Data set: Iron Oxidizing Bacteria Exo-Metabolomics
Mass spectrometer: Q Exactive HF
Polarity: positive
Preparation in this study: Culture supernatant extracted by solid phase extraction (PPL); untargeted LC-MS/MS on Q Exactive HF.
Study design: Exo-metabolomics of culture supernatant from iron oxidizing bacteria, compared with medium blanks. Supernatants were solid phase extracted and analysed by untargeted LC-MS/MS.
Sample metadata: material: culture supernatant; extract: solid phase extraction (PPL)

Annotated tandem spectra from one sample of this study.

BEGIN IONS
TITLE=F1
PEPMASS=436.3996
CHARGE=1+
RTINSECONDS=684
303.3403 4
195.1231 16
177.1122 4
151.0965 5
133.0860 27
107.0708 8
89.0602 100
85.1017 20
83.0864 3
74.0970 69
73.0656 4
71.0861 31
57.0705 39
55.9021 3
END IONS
Ion formula C24H54NO5+; adduct and structure open.

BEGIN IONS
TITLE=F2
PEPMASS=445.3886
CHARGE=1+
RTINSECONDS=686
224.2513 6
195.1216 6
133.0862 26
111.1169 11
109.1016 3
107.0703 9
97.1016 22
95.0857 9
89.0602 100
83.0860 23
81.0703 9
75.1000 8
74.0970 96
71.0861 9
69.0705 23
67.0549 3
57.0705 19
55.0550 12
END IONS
C26H53O5+; most likely C26H52O5 as [M+H]+. No structure assigned. Class: Organooxygen compounds.
Candidates for C26H52O5 [M+H]+, with the chance of each: 0.45 2-[2-[2-(2-octadec-9-enoxyethoxy)ethoxy]ethoxy]ethanol, CCCCCCCCC=CCCCCCCCCOCCOCCOCCOCCO; 0.55 not listed

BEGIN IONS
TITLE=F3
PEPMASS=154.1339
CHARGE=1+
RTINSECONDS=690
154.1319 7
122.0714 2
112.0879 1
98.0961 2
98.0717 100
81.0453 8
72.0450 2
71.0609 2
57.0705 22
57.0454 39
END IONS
Fragment formulas: 98.0717 C4H8N3+, 81.0453 C4H5N2+, 57.0705 C4H9+, 57.0454 C2H5N2+. C8H16N3+; most likely C8H15N3 as [M+H]+. No structure assigned.

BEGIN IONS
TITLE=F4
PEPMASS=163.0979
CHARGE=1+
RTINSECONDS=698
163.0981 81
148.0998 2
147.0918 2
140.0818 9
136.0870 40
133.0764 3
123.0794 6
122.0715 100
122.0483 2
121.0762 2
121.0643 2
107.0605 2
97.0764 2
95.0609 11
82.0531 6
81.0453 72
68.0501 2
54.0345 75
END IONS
Ion formula C8H11N4+; adduct and structure open.

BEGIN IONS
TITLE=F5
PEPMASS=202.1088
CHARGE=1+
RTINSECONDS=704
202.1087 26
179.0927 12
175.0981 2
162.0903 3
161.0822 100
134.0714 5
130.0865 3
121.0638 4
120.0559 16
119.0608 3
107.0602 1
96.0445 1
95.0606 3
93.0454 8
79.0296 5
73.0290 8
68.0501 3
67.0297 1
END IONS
Ion formula C10H12N5+; adduct and structure open.

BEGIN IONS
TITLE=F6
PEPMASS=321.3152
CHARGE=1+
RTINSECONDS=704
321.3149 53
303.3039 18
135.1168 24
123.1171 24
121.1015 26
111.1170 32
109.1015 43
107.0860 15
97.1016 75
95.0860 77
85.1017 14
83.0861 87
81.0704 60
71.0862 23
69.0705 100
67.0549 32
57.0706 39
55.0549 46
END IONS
Ion formula C22H41O+; adduct and structure open. Class: Fatty Acyls.

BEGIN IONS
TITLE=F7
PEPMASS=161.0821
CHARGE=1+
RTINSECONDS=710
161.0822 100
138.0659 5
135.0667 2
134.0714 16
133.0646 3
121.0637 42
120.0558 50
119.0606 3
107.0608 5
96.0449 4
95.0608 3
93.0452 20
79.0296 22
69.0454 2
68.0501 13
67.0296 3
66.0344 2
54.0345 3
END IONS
Level 3: related to the [M+H-H2O]+ ion of a known compound, CCc1noc(C2CN=CNC2)n1, with -H2 (-2.0157 Da). That gives C8H9N4+. Treat the relationship as a lead only.

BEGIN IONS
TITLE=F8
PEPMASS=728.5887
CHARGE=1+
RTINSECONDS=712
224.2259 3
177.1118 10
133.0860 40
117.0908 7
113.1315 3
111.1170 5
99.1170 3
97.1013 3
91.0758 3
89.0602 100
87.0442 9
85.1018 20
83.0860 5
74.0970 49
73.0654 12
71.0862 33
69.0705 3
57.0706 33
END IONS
Ion formula C38H82NO11+; adduct and structure open. Class: Organooxygen compounds.

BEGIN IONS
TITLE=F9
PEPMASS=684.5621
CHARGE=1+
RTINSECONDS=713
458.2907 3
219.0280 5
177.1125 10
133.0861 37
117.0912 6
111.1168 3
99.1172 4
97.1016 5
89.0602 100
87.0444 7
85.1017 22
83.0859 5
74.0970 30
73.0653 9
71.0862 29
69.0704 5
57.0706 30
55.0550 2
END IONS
Fragment formulas: 85.1017 C6H13+, 73.0653 C4H9O+, 71.0862 C5H11+, 57.0706 C4H9+. Ion formula C36H78NO10+; adduct and structure open.

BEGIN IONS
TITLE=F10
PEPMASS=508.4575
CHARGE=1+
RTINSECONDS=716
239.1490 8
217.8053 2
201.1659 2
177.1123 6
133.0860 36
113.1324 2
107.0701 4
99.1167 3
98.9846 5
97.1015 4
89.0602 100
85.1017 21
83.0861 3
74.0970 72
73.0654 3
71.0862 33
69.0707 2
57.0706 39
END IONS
Ion formula C28H62NO6+; adduct and structure open. Class: Organooxygen compounds.

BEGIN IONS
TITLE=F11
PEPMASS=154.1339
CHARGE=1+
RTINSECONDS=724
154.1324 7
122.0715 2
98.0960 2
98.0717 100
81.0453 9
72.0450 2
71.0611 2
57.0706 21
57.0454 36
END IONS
Peaks explained: 98.0717 C4H8N3+, 57.0706 C4H9+, 57.0454 C2H5N2+. C8H16N3+; most likely C8H15N3 as [M+H]+. No structure assigned.

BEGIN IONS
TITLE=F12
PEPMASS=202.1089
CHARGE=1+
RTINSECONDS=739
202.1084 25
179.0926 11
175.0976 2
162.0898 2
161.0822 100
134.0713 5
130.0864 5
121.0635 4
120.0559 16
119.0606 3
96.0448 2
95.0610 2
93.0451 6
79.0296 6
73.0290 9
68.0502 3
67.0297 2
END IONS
Ion formula C10H12N5+; adduct and structure open.

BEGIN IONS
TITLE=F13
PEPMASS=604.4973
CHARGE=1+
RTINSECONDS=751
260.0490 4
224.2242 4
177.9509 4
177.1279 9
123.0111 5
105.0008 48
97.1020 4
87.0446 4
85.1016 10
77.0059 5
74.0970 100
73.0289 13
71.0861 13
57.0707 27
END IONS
Best ion formula, uncertain: C34H70NO5S+.

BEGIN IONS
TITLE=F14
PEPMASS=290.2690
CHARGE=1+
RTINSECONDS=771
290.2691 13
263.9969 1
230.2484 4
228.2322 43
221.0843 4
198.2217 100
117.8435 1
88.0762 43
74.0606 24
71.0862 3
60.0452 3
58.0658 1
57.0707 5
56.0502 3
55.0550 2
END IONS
Fragment formulas: 228.2322 C14H30NO+, 198.2217 C13H28N+, 88.0762 C4H10NO+, 74.0606 C3H8NO+, 57.0707 C4H9+. Best ion formula, uncertain: C16H36NO3+.

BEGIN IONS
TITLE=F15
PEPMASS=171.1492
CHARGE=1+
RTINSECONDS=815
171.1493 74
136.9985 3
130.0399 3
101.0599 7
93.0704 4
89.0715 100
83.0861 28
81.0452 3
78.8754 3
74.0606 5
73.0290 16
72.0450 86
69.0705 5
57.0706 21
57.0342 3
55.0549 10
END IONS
C9H19N2O+; most likely C9H18N2O as [M+H]+. No structure assigned.
Candidates for C9H18N2O [M+H]+, with the chance of each: 0.36 3-Cyclohexyl-1,1-dimethylurea, CN(C)C(=O)NC1CCCCC1; 0.64 not listed

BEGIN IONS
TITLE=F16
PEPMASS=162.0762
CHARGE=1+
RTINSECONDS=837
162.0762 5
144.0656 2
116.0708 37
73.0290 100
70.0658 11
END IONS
Ion formula C6H12NO4+; adduct and structure open.

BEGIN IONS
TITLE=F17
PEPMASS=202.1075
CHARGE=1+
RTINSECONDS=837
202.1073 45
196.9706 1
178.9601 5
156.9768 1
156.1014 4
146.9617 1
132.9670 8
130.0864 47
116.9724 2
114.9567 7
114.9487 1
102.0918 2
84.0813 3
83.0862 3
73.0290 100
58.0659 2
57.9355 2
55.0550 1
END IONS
Fragment formulas: 130.0864 C6H12NO2+, 73.0290 C3H5O2+. Ion formula C9H16NO4+; adduct and structure open. Class: Carboxylic acids and derivatives.

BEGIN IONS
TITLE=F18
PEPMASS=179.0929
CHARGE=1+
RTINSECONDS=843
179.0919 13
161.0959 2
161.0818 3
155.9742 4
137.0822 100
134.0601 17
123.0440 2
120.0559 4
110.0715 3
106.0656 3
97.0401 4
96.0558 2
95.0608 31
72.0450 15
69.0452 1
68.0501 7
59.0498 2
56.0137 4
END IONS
Assigned ions: 137.0822 C6H9N4+, 95.0608 C5H7N2+. Ion formula C8H11N4O+; adduct and structure open.

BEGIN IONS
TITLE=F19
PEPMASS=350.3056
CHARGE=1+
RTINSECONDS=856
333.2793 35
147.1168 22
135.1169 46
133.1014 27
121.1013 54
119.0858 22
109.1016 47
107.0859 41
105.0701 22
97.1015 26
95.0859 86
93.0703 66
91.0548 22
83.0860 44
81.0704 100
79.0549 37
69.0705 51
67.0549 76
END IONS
Fragments: 95.0859 C7H11+, 93.0703 C7H9+, 81.0704 C6H9+, 67.0549 C5H7+. Ion formula C22H40NO2+; adduct and structure open.

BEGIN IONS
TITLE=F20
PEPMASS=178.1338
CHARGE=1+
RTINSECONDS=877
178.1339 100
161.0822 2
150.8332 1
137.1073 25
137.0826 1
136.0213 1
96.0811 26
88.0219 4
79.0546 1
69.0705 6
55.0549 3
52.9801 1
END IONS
Main product ions: 137.1073 C8H13N2+, 96.0811 C6H10N+, 69.0705 C5H9+, 55.0549 C4H7+. Ion formula C10H16N3+; adduct and structure open.

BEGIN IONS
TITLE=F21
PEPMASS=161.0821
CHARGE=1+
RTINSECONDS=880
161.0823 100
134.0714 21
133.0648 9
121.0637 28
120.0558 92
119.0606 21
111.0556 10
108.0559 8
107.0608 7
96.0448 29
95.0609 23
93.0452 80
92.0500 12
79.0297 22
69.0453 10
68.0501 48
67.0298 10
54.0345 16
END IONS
Fragment formulas: 120.0558 C6H6N3+, 95.0609 C5H7N2+, 93.0452 C5H5N2+, 68.0501 C4H6N+. Ion formula C8H9N4+; adduct and structure open.

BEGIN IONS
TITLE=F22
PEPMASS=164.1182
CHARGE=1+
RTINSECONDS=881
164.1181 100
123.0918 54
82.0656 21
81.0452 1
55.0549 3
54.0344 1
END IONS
Peaks explained: 123.0918 C7H11N2+, 82.0656 C5H8N+, 55.0549 C4H7+. Ion formula C9H14N3+; adduct and structure open.

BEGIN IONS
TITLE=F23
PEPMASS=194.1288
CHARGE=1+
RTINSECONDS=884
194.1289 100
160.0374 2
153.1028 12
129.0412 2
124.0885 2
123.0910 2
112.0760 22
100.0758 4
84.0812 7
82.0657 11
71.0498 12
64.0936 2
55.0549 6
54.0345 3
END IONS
Main product ions: 112.0760 C6H10NO+, 71.0498 C4H7O+. Ion formula C10H16N3O+; adduct and structure open.

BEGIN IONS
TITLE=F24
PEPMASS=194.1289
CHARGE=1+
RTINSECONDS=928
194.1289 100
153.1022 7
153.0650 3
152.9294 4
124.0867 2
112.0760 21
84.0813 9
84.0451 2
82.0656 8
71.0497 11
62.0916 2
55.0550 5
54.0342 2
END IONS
Ion formula C10H16N3O+; adduct and structure open.
